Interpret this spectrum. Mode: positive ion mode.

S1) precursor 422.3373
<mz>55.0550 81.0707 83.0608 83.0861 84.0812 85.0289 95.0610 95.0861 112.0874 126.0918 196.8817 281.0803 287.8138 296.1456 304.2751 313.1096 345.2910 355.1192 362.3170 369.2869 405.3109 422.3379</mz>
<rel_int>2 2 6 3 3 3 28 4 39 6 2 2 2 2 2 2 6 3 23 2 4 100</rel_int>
<annotation>"C4H7+" "C6H9+" "C4H7N2+" "C6H11+" "C5H10N+" "C4H5O2+" "C5H7N2+" "C7H11+" "C5H10N3+" "C7H12NO+" "" "" "" "" "C19H34N3+" "" "C22H37N2O+" "" "C22H40N3O+" "" "C24H41N2O3+" "C24H44N3O3+ precursor"</annotation>
Annotation?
Ion C24H44N3O3+, likely [M+H]+ of C24H43N3O3; structure open. Confidence 0.71. tR 3.8 min.

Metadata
Source: Homo sapiens
Acquired on: Q Exactive
This injection: clinical group: rheumatoid arthritis; material: feces; method: C18 reverse phase, ESI positive, Q Exactive; treatment: anti-inflammatory diet; time: visit T3; extract: methanol-water (1:1)
Project: Pilot Anti-inflammatory Diet in Rheumatoid Arthritis Patients with Active Disease
Tags: rheumatoid arthritis, diet
